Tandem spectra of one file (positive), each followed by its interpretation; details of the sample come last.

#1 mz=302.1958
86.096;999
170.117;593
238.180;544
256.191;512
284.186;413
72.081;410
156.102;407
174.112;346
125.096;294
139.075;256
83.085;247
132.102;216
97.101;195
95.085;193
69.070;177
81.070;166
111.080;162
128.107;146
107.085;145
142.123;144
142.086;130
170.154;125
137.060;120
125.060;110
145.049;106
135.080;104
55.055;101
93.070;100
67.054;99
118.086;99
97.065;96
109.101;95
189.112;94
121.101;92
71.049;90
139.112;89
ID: C15H28NO5+; most likely C15H27NO5 as [M+H]+. No structure assigned. Likely class: Carboxylic acids and derivatives. It comes off at 249 s.
Fragment ions: m/z 55.055 C4H7+; m/z 67.054 C5H7+; m/z 69.070 C5H9+; m/z 71.049 C4H7O+; m/z 72.081 C4H10N+; m/z 81.070 C6H9+; m/z 83.085 C6H11+; m/z 86.096 C5H12N+; m/z 93.070 C7H9+; m/z 95.085 C7H11+; m/z 97.065 C6H9O+; m/z 97.101 C7H13+; m/z 107.085 C8H11+ loss of C7H17NO5; m/z 109.101 C8H13+ loss of C7H15NO5; m/z 111.080 C7H11O+ loss of C8H17NO4; m/z 118.086 C5H12NO2+ loss of C10H16O3; m/z 121.101 C9H13+ loss of C6H15NO5; m/z 125.060 C7H9O2+ loss of C8H19NO3; m/z 125.096 C8H13O+ loss of C7H15NO4; m/z 128.107 C7H14NO+ loss of C8H14O4; m/z 132.102 C6H14NO2+ loss of C9H14O3; m/z 135.080 C9H11O+ loss of C6H17NO4; m/z 137.060 C8H9O2+ loss of C7H19NO3; m/z 139.075 C8H11O2+ loss of C7H17NO3; m/z 139.112 C9H15O+ loss of C6H13NO4; m/z 142.086 C7H12NO2+ loss of C8H16O3; m/z 142.123 C8H16NO+ loss of C7H12O4; m/z 145.049 C6H9O4+ loss of C9H19NO; m/z 156.102 C8H14NO2+ loss of C7H14O3; m/z 170.117 C9H16NO2+ loss of C6H12O3; m/z 170.154 C10H20NO+ loss of C5H8O4; m/z 174.112 C8H16NO3+ loss of C7H12O2; m/z 189.112 C9H17O4+ loss of C6H11NO; m/z 238.180 C14H24NO2+ loss of CH2O2 + H2O; m/z 256.191 C14H26NO3+ loss of CH2O2; m/z 284.186 C15H26NO4+ loss of H2O
Possible structures for C15H27NO5 [M+H]+ (probability): 9-[[(1S)-1-carboxy-3-methylbutyl]amino]-9-oxononanoic acid, CC(C)CC(NC(=O)CCCCCCCC(=O)O)C(=O)O (in silico): 0.12; CCC(C)C(NC(=O)CCCCCCCC(=O)O)C(=O)O (in silico): 0.03; something else: 0.85

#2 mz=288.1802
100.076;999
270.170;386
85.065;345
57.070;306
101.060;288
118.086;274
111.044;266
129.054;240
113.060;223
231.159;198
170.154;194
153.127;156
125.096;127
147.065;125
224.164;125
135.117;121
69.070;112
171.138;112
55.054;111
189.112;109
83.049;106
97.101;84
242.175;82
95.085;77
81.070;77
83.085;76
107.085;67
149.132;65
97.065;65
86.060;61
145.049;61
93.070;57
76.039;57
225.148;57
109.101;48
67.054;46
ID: C14H26NO5+; most likely C14H25NO5 as [M+H]+. No structure assigned. It comes off at 250 s.
Fragment ions: m/z 55.054 C4H7+; m/z 57.070 C4H9+; m/z 67.054 C5H7+; m/z 69.070 C5H9+; m/z 76.039 C2H6NO2+; m/z 81.070 C6H9+; m/z 83.049 C5H7O+; m/z 83.085 C6H11+; m/z 85.065 C5H9O+; m/z 86.060 C4H8NO+; m/z 93.070 C7H9+ loss of C7H17NO5; m/z 95.085 C7H11+ loss of C7H15NO5; m/z 97.065 C6H9O+ loss of C8H17NO4; m/z 97.101 C7H13+ loss of C7H13NO5; m/z 100.076 C5H10NO+ loss of C9H16O4; m/z 101.060 C5H9O2+ loss of C9H17NO3; m/z 107.085 C8H11+ loss of C6H15NO5; m/z 109.101 C8H13+ loss of C6H13NO5; m/z 111.044 C6H7O2+ loss of C8H19NO3; m/z 113.060 C6H9O2+ loss of C8H17NO3; m/z 118.086 C5H12NO2+ loss of C9H14O3; m/z 125.096 C8H13O+ loss of C6H13NO4; m/z 129.054 C6H9O3+ loss of C8H17NO2; m/z 135.117 C10H15+ loss of C4H11NO5; m/z 145.049 C6H9O4+ loss of C8H17NO; m/z 147.065 C6H11O4+ loss of C8H15NO; m/z 149.132 C11H17+ loss of C3H9NO5; m/z 153.127 C10H17O+ loss of C4H9NO4; m/z 170.154 C10H20NO+ loss of C4H6O4; m/z 171.138 C10H19O2+ loss of C4H7NO3; m/z 189.112 C9H17O4+ loss of C5H9NO; m/z 224.164 C13H22NO2+ loss of CH2O2 + H2O; m/z 225.148 C13H21O3+ loss of CH5NO2; m/z 231.159 C12H23O4+ loss of C2H3NO; m/z 242.175 C13H24NO3+ loss of CH2O2; m/z 270.170 C14H24NO4+ loss of H2O
Possible structures for C14H25NO5 [M+H]+ (probability): O=C(O)CCCCCCCCCCC(=O)NCC(=O)O (in silico): 0.13; CC(C)C(NC(=O)CCCCCCCC(=O)O)C(=O)O (in silico): 0.04; something else: 0.83

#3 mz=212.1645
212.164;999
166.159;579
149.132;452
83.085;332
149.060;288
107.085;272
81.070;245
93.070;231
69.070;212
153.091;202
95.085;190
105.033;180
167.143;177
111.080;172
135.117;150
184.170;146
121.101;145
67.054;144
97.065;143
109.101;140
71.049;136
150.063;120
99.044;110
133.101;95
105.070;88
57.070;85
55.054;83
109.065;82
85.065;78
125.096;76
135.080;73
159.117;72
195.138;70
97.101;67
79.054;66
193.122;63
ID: The ion is C12H22NO2+. It comes off at 253 s.
Fragment ions: m/z 55.054 C4H7+ loss of C8H15NO2; m/z 57.070 C4H9+ loss of C8H13NO2; m/z 67.054 C5H7+ loss of C7H15NO2; m/z 69.070 C5H9+ loss of C7H13NO2; m/z 71.049 C4H7O+ loss of C8H15NO; m/z 79.054 C6H7+ loss of C6H15NO2; m/z 81.070 C6H9+ loss of C6H13NO2; m/z 83.085 C6H11+ loss of C6H11NO2; m/z 85.065 C5H9O+ loss of C7H13NO; m/z 93.070 C7H9+ loss of C5H13NO2; m/z 95.085 C7H11+ loss of C5H11NO2; m/z 97.065 C6H9O+ loss of C6H13NO; m/z 97.101 C7H13+ loss of C5H9NO2; m/z 99.044 C5H7O2+ loss of C7H15N; m/z 105.033 C7H5O+ loss of C5H17NO; m/z 105.070 C8H9+ loss of C4H13NO2; m/z 107.085 C8H11+ loss of C4H11NO2; m/z 109.065 C7H9O+ loss of C5H13NO; m/z 109.101 C8H13+ loss of C4H9NO2; m/z 111.080 C7H11O+ loss of C5H11NO; m/z 121.101 C9H13+ loss of C3H9NO2; m/z 125.096 C8H13O+ loss of C4H9NO; m/z 133.101 C10H13+ loss of C2H9NO2; m/z 135.080 C9H11O+ loss of C3H11NO; m/z 135.117 C10H15+ loss of C2H7NO2; m/z 149.132 C11H17+ loss of CH5NO2; m/z 153.091 C9H13O2+ loss of C3H9N; m/z 159.117 C12H15+ loss of 2 H2O + NH3; m/z 166.159 C11H20N+ loss of CH2O2; m/z 167.143 C11H19O+ loss of CH3NO; m/z 184.170 C11H22NO+ loss of CO; m/z 195.138 C12H19O2+ loss of NH3; m/z 212.164 precursor

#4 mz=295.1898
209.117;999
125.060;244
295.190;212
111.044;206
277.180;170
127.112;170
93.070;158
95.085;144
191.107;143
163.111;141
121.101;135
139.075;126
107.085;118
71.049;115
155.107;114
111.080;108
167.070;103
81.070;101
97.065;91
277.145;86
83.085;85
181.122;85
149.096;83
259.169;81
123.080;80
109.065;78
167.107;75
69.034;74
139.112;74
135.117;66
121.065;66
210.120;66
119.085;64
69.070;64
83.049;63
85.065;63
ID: The ion is C17H27O4+. It comes off at 254 s.
Fragment ions: m/z 69.034 C4H5O+; m/z 69.070 C5H9+; m/z 71.049 C4H7O+; m/z 81.070 C6H9+; m/z 83.049 C5H7O+; m/z 83.085 C6H11+; m/z 85.065 C5H9O+; m/z 93.070 C7H9+; m/z 95.085 C7H11+; m/z 97.065 C6H9O+ loss of C11H18O3; m/z 107.085 C8H11+ loss of C9H16O4; m/z 109.065 C7H9O+ loss of C10H18O3; m/z 111.044 C6H7O2+ loss of C11H20O2; m/z 111.080 C7H11O+ loss of C10H16O3; m/z 119.085 C9H11+ loss of C8H16O4; m/z 121.065 C8H9O+ loss of C9H18O3; m/z 121.101 C9H13+ loss of C8H14O4; m/z 123.080 C8H11O+ loss of C9H16O3; m/z 125.060 C7H9O2+ loss of C10H18O2; m/z 127.112 C8H15O+ loss of C9H12O3; m/z 135.117 C10H15+ loss of C7H12O4; m/z 139.075 C8H11O2+ loss of C9H16O2; m/z 139.112 C9H15O+ loss of C8H12O3; m/z 149.096 C10H13O+ loss of C7H14O3; m/z 155.107 C9H15O2+ loss of C8H12O2; m/z 163.111 C11H15O+ loss of C6H12O3; m/z 167.070 C9H11O3+ loss of C8H16O; m/z 167.107 C10H15O2+ loss of C7H12O2; m/z 181.122 C11H17O2+ loss of C6H10O2; m/z 191.107 C12H15O2+ loss of C5H12O2; m/z 209.117 C12H17O3+ loss of C5H10O; m/z 259.169 C17H23O2+ loss of 2 H2O; m/z 277.180 C17H25O3+ loss of H2O; m/z 295.190 precursor

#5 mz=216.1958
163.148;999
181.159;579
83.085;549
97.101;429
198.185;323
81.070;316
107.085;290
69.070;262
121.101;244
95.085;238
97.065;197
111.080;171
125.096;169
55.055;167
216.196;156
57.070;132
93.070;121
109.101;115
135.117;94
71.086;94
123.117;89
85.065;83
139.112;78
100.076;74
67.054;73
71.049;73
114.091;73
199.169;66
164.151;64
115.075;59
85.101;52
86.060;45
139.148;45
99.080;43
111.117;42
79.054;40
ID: The ion is C12H26NO2+. Likely class: Fatty Acyls. It comes off at 254 s.
Fragment ions: m/z 55.055 C4H7+ loss of C8H19NO2; m/z 57.070 C4H9+ loss of C8H17NO2; m/z 67.054 C5H7+ loss of C7H19NO2; m/z 69.070 C5H9+ loss of C7H17NO2; m/z 71.049 C4H7O+ loss of C8H19NO; m/z 71.086 C5H11+ loss of C7H15NO2; m/z 81.070 C6H9+ loss of C6H17NO2; m/z 83.085 C6H11+ loss of C6H15NO2; m/z 85.065 C5H9O+ loss of C7H17NO; m/z 85.101 C6H13+ loss of C6H13NO2; m/z 86.060 C4H8NO+ loss of C8H18O; m/z 93.070 C7H9+ loss of C5H17NO2; m/z 95.085 C7H11+ loss of C5H15NO2; m/z 97.065 C6H9O+ loss of C6H17NO; m/z 97.101 C7H13+ loss of C5H13NO2; m/z 99.080 C6H11O+ loss of C6H15NO; m/z 100.076 C5H10NO+ loss of C7H16O; m/z 107.085 C8H11+ loss of C4H15NO2; m/z 109.101 C8H13+ loss of C4H13NO2; m/z 111.080 C7H11O+ loss of C5H15NO; m/z 111.117 C8H15+ loss of C4H11NO2; m/z 114.091 C6H12NO+ loss of C6H14O; m/z 115.075 C6H11O2+ loss of C6H15N; m/z 121.101 C9H13+ loss of C3H13NO2; m/z 123.117 C9H15+ loss of C3H11NO2; m/z 135.117 C10H15+ loss of C2H11NO2; m/z 139.112 C9H15O+ loss of C3H11NO; m/z 139.148 C10H19+ loss of C2H7NO2; m/z 163.148 C12H19+ loss of 2 H2O + NH3; m/z 181.159 C12H21O+ loss of H2O + NH3; m/z 198.185 C12H24NO+ loss of H2O; m/z 199.169 C12H23O2+ loss of NH3; m/z 216.196 precursor

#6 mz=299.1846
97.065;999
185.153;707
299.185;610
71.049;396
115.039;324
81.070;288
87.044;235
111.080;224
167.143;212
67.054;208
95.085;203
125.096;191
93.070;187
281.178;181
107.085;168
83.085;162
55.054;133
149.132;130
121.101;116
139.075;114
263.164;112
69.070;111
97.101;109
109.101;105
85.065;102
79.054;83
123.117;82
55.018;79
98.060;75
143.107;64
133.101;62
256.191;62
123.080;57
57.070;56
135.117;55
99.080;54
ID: Ion formula probably C16H27O5+. It comes off at 256 s.
Fragment ions: m/z 55.018 C3H3O+; m/z 55.054 C4H7+; m/z 57.070 C4H9+; m/z 67.054 C5H7+; m/z 69.070 C5H9+; m/z 71.049 C4H7O+; m/z 79.054 C6H7+; m/z 81.070 C6H9+; m/z 83.085 C6H11+; m/z 85.065 C5H9O+; m/z 87.044 C4H7O2+; m/z 93.070 C7H9+; m/z 95.085 C7H11+; m/z 97.065 C6H9O+; m/z 97.101 C7H13+; m/z 99.080 C6H11O+; m/z 107.085 C8H11+ loss of C8H16O5; m/z 109.101 C8H13+ loss of C8H14O5; m/z 111.080 C7H11O+ loss of C9H16O4; m/z 115.039 C5H7O3+ loss of C11H20O2; m/z 121.101 C9H13+ loss of C7H14O5; m/z 123.080 C8H11O+ loss of C8H16O4; m/z 123.117 C9H15+ loss of C7H12O5; m/z 125.096 C8H13O+ loss of C8H14O4; m/z 133.101 C10H13+ loss of C6H14O5; m/z 135.117 C10H15+ loss of C6H12O5; m/z 139.075 C8H11O2+ loss of C8H16O3; m/z 143.107 C8H15O2+ loss of C8H12O3; m/z 149.132 C11H17+ loss of C5H10O5; m/z 167.143 C11H19O+ loss of C5H8O4; m/z 185.153 C11H21O2+ loss of C5H6O3; m/z 263.164 C16H23O3+ loss of 2 H2O; m/z 299.185 precursor

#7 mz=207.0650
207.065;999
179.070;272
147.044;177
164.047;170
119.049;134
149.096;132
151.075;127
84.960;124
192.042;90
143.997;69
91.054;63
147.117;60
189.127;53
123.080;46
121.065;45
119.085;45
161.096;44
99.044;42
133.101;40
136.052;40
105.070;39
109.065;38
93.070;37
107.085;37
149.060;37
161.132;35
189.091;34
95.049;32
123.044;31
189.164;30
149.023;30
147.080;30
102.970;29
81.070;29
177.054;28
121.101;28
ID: The ion is C11H11O4+. Possibly formed in the source. It comes off at 257 s.
Fragment ions: m/z 91.054 C7H7+ loss of C4H4O4; m/z 93.070 C7H9+ loss of C4H2O4; m/z 95.049 C6H7O+ loss of C5H4O3; m/z 99.044 C5H7O2+ loss of C6H4O2; m/z 105.070 C8H9+ loss of C3H2O4; m/z 107.085 C8H11+ loss of C3O4; m/z 109.065 C7H9O+ loss of C4H2O3; m/z 119.049 C8H7O+ loss of C3H4O3; m/z 119.085 C9H11+ loss of C2O4; m/z 121.065 C8H9O+ loss of C3H2O3; m/z 123.044 C7H7O2+ loss of C4H4O2; m/z 123.080 C8H11O+ loss of C3O3; m/z 136.052 C8H8O2+•; m/z 147.044 C9H7O2+ loss of C2H4O2; m/z 149.023 C8H5O3+ loss of C3H6O; m/z 149.060 C9H9O2+ loss of C2H2O2; m/z 151.075 C9H11O2+ loss of C2O2; m/z 164.047 C9H8O3+•; m/z 177.054 C10H9O3+ loss of CH2O; m/z 179.070 C10H11O3+ loss of CO; m/z 192.042 C10H8O4+•; m/z 207.065 precursor

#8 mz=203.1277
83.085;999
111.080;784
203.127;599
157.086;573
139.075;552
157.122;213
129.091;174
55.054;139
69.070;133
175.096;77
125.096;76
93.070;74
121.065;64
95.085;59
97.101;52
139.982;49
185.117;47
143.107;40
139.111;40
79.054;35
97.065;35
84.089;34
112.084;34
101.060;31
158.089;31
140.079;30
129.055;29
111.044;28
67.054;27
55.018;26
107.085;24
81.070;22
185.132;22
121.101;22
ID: The ion is C10H19O4+. Likely class: Fatty Acyls. It comes off at 258 s.
Fragment ions: m/z 55.054 C4H7+ loss of C6H12O4; m/z 69.070 C5H9+ loss of C5H10O4; m/z 83.085 C6H11+ loss of C4H8O4; m/z 93.070 C7H9+ loss of C3H10O4; m/z 95.085 C7H11+ loss of C3H8O4; m/z 97.101 C7H13+ loss of C3H6O4; m/z 111.080 C7H11O+ loss of C3H8O3; m/z 121.065 C8H9O+ loss of C2H10O3; m/z 125.096 C8H13O+ loss of C2H6O3; m/z 129.091 C7H13O2+ loss of C3H6O2; m/z 139.075 C8H11O2+ loss of C2H8O2; m/z 143.107 C8H15O2+ loss of C2H4O2; m/z 157.086 C8H13O3+ loss of C2H6O; m/z 157.122 C9H17O2+ loss of CH2O2; m/z 175.096 C8H15O4+ loss of C2H4; m/z 185.117 C10H17O3+ loss of H2O; m/z 203.127 precursor

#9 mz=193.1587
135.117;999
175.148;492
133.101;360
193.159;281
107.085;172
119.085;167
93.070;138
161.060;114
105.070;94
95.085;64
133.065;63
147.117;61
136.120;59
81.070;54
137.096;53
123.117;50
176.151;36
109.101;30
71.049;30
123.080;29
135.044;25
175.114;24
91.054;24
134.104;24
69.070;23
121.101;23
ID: The ion is C13H21O+. It comes off at 259 s.
Fragment ions: m/z 81.070 C6H9+ loss of C7H12O; m/z 93.070 C7H9+ loss of C6H12O; m/z 95.085 C7H11+ loss of C6H10O; m/z 105.070 C8H9+ loss of C5H12O; m/z 107.085 C8H11+ loss of C5H10O; m/z 119.085 C9H11+ loss of C4H10O; m/z 123.117 C9H15+ loss of C4H6O; m/z 133.101 C10H13+ loss of C3H8O; m/z 135.117 C10H15+ loss of C3H6O; m/z 137.096 C9H13O+ loss of C4H8; m/z 147.117 C11H15+ loss of C2H6O; m/z 175.148 C13H19+ loss of H2O; m/z 193.159 precursor

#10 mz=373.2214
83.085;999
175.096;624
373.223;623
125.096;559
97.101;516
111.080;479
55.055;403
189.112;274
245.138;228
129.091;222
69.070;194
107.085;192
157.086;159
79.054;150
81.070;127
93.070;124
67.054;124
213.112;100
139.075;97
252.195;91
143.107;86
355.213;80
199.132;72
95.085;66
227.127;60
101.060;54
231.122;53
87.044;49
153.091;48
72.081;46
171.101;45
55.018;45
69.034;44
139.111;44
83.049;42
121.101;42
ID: Ion formula probably C19H33O7+. It comes off at 261 s.
Fragment ions: m/z 55.018 C3H3O+; m/z 55.055 C4H7+; m/z 67.054 C5H7+; m/z 69.034 C4H5O+; m/z 69.070 C5H9+; m/z 79.054 C6H7+; m/z 81.070 C6H9+; m/z 83.049 C5H7O+; m/z 83.085 C6H11+; m/z 87.044 C4H7O2+; m/z 93.070 C7H9+; m/z 95.085 C7H11+; m/z 97.101 C7H13+; m/z 101.060 C5H9O2+; m/z 107.085 C8H11+; m/z 111.080 C7H11O+; m/z 121.101 C9H13+; m/z 125.096 C8H13O+; m/z 129.091 C7H13O2+; m/z 139.075 C8H11O2+; m/z 139.111 C9H15O+; m/z 143.107 C8H15O2+; m/z 153.091 C9H13O2+; m/z 157.086 C8H13O3+; m/z 171.101 C9H15O3+; m/z 175.096 C8H15O4+ loss of C11H18O3; m/z 189.112 C9H17O4+ loss of C10H16O3; m/z 199.132 C11H19O3+ loss of C8H14O4; m/z 213.112 C11H17O4+ loss of C8H16O3; m/z 227.127 C12H19O4+ loss of C7H14O3; m/z 231.122 C11H19O5+ loss of C8H14O2; m/z 245.138 C12H21O5+ loss of C7H12O2; m/z 373.223 precursor

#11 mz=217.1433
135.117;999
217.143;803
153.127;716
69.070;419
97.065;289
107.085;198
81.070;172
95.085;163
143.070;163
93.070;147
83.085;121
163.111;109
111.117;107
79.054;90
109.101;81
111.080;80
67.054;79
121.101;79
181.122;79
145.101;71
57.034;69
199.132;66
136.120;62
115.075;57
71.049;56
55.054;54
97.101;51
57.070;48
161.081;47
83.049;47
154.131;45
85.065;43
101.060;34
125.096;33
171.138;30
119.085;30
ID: The ion is C11H21O4+. It comes off at 261 s.
Fragment ions: m/z 55.054 C4H7+ loss of C7H14O4; m/z 57.034 C3H5O+ loss of C8H16O3; m/z 57.070 C4H9+ loss of C7H12O4; m/z 67.054 C5H7+ loss of C6H14O4; m/z 69.070 C5H9+ loss of C6H12O4; m/z 71.049 C4H7O+ loss of C7H14O3; m/z 79.054 C6H7+ loss of C5H14O4; m/z 81.070 C6H9+ loss of C5H12O4; m/z 83.049 C5H7O+ loss of C6H14O3; m/z 83.085 C6H11+ loss of C5H10O4; m/z 85.065 C5H9O+ loss of C6H12O3; m/z 93.070 C7H9+ loss of C4H12O4; m/z 95.085 C7H11+ loss of C4H10O4; m/z 97.065 C6H9O+ loss of C5H12O3; m/z 97.101 C7H13+ loss of C4H8O4; m/z 107.085 C8H11+ loss of C3H10O4; m/z 109.101 C8H13+ loss of C3H8O4; m/z 111.080 C7H11O+ loss of C4H10O3; m/z 111.117 C8H15+ loss of C3H6O4; m/z 115.075 C6H11O2+ loss of C5H10O2; m/z 121.101 C9H13+ loss of C2H8O4; m/z 135.117 C10H15+ loss of CH6O4; m/z 143.070 C7H11O3+ loss of C4H10O; m/z 145.101 C11H13+ loss of H8O4; m/z 153.127 C10H17O+ loss of CH2O2 + H2O; m/z 161.081 C7H13O4+ loss of C4H8; m/z 163.111 C11H15O+ loss of 3 H2O; m/z 181.122 C11H17O2+ loss of 2 H2O; m/z 199.132 C11H19O3+ loss of H2O; m/z 217.143 precursor

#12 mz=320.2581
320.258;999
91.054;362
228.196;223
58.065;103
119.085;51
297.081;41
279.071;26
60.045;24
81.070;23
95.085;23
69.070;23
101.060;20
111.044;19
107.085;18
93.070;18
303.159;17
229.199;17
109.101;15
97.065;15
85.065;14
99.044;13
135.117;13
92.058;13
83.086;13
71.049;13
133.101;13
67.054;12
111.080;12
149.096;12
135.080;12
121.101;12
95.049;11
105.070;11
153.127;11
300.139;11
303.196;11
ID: C20H34NO2+; most likely C20H34NO2 as [M]+. No structure assigned. It comes off at 261 s.
Fragment ions: m/z 58.065 C3H8N+; m/z 60.045 C2H6NO+; m/z 69.070 C5H9+; m/z 81.070 C6H9+; m/z 91.054 C7H7+; m/z 93.070 C7H9+; m/z 95.085 C7H11+; m/z 97.065 C6H9O+; m/z 101.060 C5H9O2+; m/z 107.085 C8H11+; m/z 109.101 C8H13+; m/z 111.044 C6H7O2+; m/z 119.085 C9H11+; m/z 228.196 C13H26NO2+ loss of C7H8; m/z 320.258 precursor
Possible structures for C20H34NO2 [M]+ (probability): C[N+](C)(CCCCCCCCCCC(=O)O)Cc1ccccc1 (in silico): 0.21; something else: 0.79

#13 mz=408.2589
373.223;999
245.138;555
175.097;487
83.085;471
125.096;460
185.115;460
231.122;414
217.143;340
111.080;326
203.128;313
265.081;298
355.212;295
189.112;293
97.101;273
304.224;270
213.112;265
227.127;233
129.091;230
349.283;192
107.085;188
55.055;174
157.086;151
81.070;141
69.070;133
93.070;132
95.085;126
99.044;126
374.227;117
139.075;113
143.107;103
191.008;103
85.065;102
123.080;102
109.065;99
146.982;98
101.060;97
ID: C19H38NO8+; most likely C19H34O8 as [M+NH4]+. No structure assigned. It comes off at 262 s.
Fragment ions: m/z 55.055 C4H7+; m/z 69.070 C5H9+; m/z 81.070 C6H9+; m/z 83.085 C6H11+; m/z 85.065 C5H9O+; m/z 93.070 C7H9+; m/z 95.085 C7H11+; m/z 97.101 C7H13+; m/z 99.044 C5H7O2+; m/z 101.060 C5H9O2+; m/z 107.085 C8H11+; m/z 109.065 C7H9O+; m/z 111.080 C7H11O+; m/z 123.080 C8H11O+; m/z 125.096 C8H13O+; m/z 129.091 C7H13O2+; m/z 139.075 C8H11O2+; m/z 143.107 C8H15O2+; m/z 157.086 C8H13O3+; m/z 175.097 C8H15O4+; m/z 189.112 C9H17O4+; m/z 203.128 C10H19O4+; m/z 213.112 C11H17O4+ loss of C8H21NO4; m/z 217.143 C11H21O4+ loss of C8H17NO4; m/z 231.122 C11H19O5+ loss of C8H19NO3; m/z 245.138 C12H21O5+ loss of C7H17NO3; m/z 355.212 C19H31O6+ loss of 2 H2O + NH3; m/z 373.223 C19H33O7+ loss of H2O + NH3

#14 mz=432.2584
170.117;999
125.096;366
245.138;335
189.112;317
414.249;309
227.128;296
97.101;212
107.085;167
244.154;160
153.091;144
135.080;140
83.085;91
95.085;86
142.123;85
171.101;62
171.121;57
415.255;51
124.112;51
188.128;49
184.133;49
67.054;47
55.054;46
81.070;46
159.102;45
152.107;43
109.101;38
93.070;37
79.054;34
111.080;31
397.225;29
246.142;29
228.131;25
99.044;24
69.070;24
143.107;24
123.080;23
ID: The ion is C21H38NO8+. It comes off at 262 s.
Fragment ions: m/z 55.054 C4H7+; m/z 67.054 C5H7+; m/z 81.070 C6H9+; m/z 83.085 C6H11+; m/z 95.085 C7H11+; m/z 97.101 C7H13+; m/z 107.085 C8H11+; m/z 124.112 C8H14N+; m/z 125.096 C8H13O+; m/z 135.080 C9H11O+; m/z 142.123 C8H16NO+; m/z 152.107 C9H14NO+; m/z 153.091 C9H13O2+; m/z 159.102 C8H15O3+; m/z 170.117 C9H16NO2+; m/z 171.101 C9H15O3+; m/z 184.133 C10H18NO2+; m/z 188.128 C9H18NO3+; m/z 189.112 C9H17O4+; m/z 227.128 C12H19O4+; m/z 244.154 C12H22NO4+ loss of C9H16O4; m/z 245.138 C12H21O5+ loss of C9H17NO3; m/z 414.249 C21H36NO7+ loss of H2O

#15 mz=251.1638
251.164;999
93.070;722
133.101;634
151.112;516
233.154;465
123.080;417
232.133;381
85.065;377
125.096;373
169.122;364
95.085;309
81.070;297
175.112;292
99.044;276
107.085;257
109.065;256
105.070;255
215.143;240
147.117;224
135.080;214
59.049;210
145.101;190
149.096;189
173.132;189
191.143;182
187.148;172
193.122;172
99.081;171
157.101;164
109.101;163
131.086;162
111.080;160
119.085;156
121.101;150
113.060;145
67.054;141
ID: The ion is C15H23O3+. It comes off at 265 s.
Fragment ions: m/z 59.049 C3H7O+ loss of C12H16O2; m/z 67.054 C5H7+ loss of C10H16O3; m/z 81.070 C6H9+ loss of C9H14O3; m/z 85.065 C5H9O+ loss of C10H14O2; m/z 93.070 C7H9+ loss of C8H14O3; m/z 95.085 C7H11+ loss of C8H12O3; m/z 99.044 C5H7O2+ loss of C10H16O; m/z 99.081 C6H11O+ loss of C9H12O2; m/z 105.070 C8H9+ loss of C7H14O3; m/z 107.085 C8H11+ loss of C7H12O3; m/z 109.065 C7H9O+ loss of C8H14O2; m/z 109.101 C8H13+ loss of C7H10O3; m/z 111.080 C7H11O+ loss of C8H12O2; m/z 113.060 C6H9O2+ loss of C9H14O; m/z 119.085 C9H11+ loss of C6H12O3; m/z 121.101 C9H13+ loss of C6H10O3; m/z 123.080 C8H11O+ loss of C7H12O2; m/z 125.096 C8H13O+ loss of C7H10O2; m/z 131.086 C10H11+ loss of C5H12O3; m/z 133.101 C10H13+ loss of C5H10O3; m/z 135.080 C9H11O+ loss of C6H12O2; m/z 145.101 C11H13+ loss of C4H10O3; m/z 147.117 C11H15+ loss of C4H8O3; m/z 149.096 C10H13O+ loss of C5H10O2; m/z 151.112 C10H15O+ loss of C5H8O2; m/z 157.101 C12H13+ loss of C3H10O3; m/z 169.122 C10H17O2+ loss of C5H6O; m/z 173.132 C13H17+ loss of C2H6O3; m/z 175.112 C12H15O+ loss of C3H8O2; m/z 187.148 C14H19+ loss of CH2O2 + H2O; m/z 191.143 C13H19O+ loss of C2H4O2; m/z 193.122 C12H17O2+ loss of C3H6O; m/z 215.143 C15H19O+ loss of 2 H2O; m/z 233.154 C15H21O2+ loss of H2O; m/z 251.164 precursor

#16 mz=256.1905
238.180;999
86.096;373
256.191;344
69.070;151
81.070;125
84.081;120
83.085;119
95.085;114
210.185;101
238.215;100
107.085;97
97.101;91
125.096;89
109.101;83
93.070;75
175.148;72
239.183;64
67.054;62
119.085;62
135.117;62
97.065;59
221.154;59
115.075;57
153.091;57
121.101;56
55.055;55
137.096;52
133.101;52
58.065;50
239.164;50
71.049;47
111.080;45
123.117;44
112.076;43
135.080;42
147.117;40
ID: The ion is C14H26NO3+. It comes off at 266 s.
Fragment ions: m/z 55.055 C4H7+; m/z 58.065 C3H8N+ loss of C11H18O3; m/z 67.054 C5H7+ loss of C9H19NO3; m/z 69.070 C5H9+ loss of C9H17NO3; m/z 71.049 C4H7O+ loss of C10H19NO2; m/z 81.070 C6H9+ loss of C8H17NO3; m/z 83.085 C6H11+ loss of C8H15NO3; m/z 84.081 C5H10N+ loss of C9H16O3; m/z 86.096 C5H12N+ loss of C9H14O3; m/z 93.070 C7H9+ loss of C7H17NO3; m/z 95.085 C7H11+ loss of C7H15NO3; m/z 97.065 C6H9O+ loss of C8H17NO2; m/z 97.101 C7H13+ loss of C7H13NO3; m/z 107.085 C8H11+ loss of C6H15NO3; m/z 109.101 C8H13+ loss of C6H13NO3; m/z 111.080 C7H11O+ loss of C7H15NO2; m/z 112.076 C6H10NO+ loss of C8H16O2; m/z 115.075 C6H11O2+ loss of C8H15NO; m/z 119.085 C9H11+ loss of C5H15NO3; m/z 121.101 C9H13+ loss of C5H13NO3; m/z 123.117 C9H15+ loss of C5H11NO3; m/z 125.096 C8H13O+ loss of C6H13NO2; m/z 133.101 C10H13+ loss of C4H13NO3; m/z 135.080 C9H11O+ loss of C5H15NO2; m/z 135.117 C10H15+ loss of C4H11NO3; m/z 137.096 C9H13O+ loss of C5H13NO2; m/z 153.091 C9H13O2+ loss of C5H13NO; m/z 175.148 C13H19+ loss of CH7NO3; m/z 210.185 C13H24NO+ loss of CH2O2; m/z 221.154 C14H21O2+ loss of H2O + NH3; m/z 238.180 C14H24NO2+ loss of H2O; m/z 239.164 C14H23O3+ loss of NH3; m/z 256.191 precursor

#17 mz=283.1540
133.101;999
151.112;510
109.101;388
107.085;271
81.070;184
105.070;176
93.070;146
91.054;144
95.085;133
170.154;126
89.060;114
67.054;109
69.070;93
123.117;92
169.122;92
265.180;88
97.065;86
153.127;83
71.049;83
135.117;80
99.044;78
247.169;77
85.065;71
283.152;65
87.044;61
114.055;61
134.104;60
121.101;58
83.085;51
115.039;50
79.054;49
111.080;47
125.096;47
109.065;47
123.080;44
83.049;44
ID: The ion is C15H23O5+. It comes off at 266 s.
Fragment ions: m/z 67.054 C5H7+; m/z 69.070 C5H9+; m/z 71.049 C4H7O+; m/z 79.054 C6H7+; m/z 81.070 C6H9+; m/z 83.049 C5H7O+; m/z 83.085 C6H11+; m/z 85.065 C5H9O+ loss of C10H14O4; m/z 87.044 C4H7O2+ loss of C11H16O3; m/z 89.060 C4H9O2+ loss of C11H14O3; m/z 91.054 C7H7+ loss of C8H16O5; m/z 93.070 C7H9+ loss of C8H14O5; m/z 95.085 C7H11+ loss of C8H12O5; m/z 97.065 C6H9O+ loss of C9H14O4; m/z 99.044 C5H7O2+ loss of C10H16O3; m/z 105.070 C8H9+ loss of C7H14O5; m/z 107.085 C8H11+ loss of C7H12O5; m/z 109.065 C7H9O+ loss of C8H14O4; m/z 109.101 C8H13+ loss of C7H10O5; m/z 111.080 C7H11O+ loss of C8H12O4; m/z 115.039 C5H7O3+ loss of C10H16O2; m/z 121.101 C9H13+ loss of C6H10O5; m/z 123.080 C8H11O+ loss of C7H12O4; m/z 123.117 C9H15+ loss of C6H8O5; m/z 125.096 C8H13O+ loss of C7H10O4; m/z 133.101 C10H13+ loss of C5H10O5; m/z 135.117 C10H15+ loss of C5H8O5; m/z 151.112 C10H15O+ loss of C5H8O4; m/z 153.127 C10H17O+ loss of C5H6O4; m/z 169.122 C10H17O2+ loss of C5H6O3; m/z 283.152 precursor
Possible structures for C15H22O5 [M+H]+ (probability): artemisinin, CC1CCC2C(C)C(=O)OC3OC4(C)CCC1C32OO4: 0.44; something else: 0.56

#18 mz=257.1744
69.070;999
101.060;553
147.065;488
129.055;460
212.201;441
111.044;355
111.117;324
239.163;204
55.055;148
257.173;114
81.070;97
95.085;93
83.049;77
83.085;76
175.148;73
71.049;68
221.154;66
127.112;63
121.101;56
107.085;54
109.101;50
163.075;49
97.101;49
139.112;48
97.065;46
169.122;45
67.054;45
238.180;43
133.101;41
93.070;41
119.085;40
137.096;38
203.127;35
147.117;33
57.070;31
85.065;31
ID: The ion is C14H25O4+. It comes off at 269 s.
Fragment ions: m/z 55.055 C4H7+; m/z 67.054 C5H7+ loss of C9H18O4; m/z 69.070 C5H9+ loss of C9H16O4; m/z 71.049 C4H7O+ loss of C10H18O3; m/z 81.070 C6H9+ loss of C8H16O4; m/z 83.049 C5H7O+ loss of C9H18O3; m/z 83.085 C6H11+ loss of C8H14O4; m/z 93.070 C7H9+ loss of C7H16O4; m/z 95.085 C7H11+ loss of C7H14O4; m/z 97.065 C6H9O+ loss of C8H16O3; m/z 97.101 C7H13+ loss of C7H12O4; m/z 101.060 C5H9O2+ loss of C9H16O2; m/z 107.085 C8H11+ loss of C6H14O4; m/z 109.101 C8H13+ loss of C6H12O4; m/z 111.044 C6H7O2+ loss of C8H18O2; m/z 111.117 C8H15+ loss of C6H10O4; m/z 119.085 C9H11+ loss of C5H14O4; m/z 121.101 C9H13+ loss of C5H12O4; m/z 127.112 C8H15O+ loss of C6H10O3; m/z 129.055 C6H9O3+ loss of C8H16O; m/z 133.101 C10H13+ loss of C4H12O4; m/z 139.112 C9H15O+ loss of C5H10O3; m/z 147.065 C6H11O4+ loss of C8H14; m/z 169.122 C10H17O2+ loss of C4H8O2; m/z 175.148 C13H19+ loss of CH6O4; m/z 221.154 C14H21O2+ loss of 2 H2O; m/z 239.163 C14H23O3+ loss of H2O; m/z 257.173 precursor

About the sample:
Source given for the study: built environment
Instrument: Q Exactive
Method: C18 positive ESI Q Exactive Plus
Setting: office building
Material: metal surface swab
Extract: 50% ethanol
Surface location: stair_handrail
Data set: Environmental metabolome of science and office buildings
Keywords: built environment
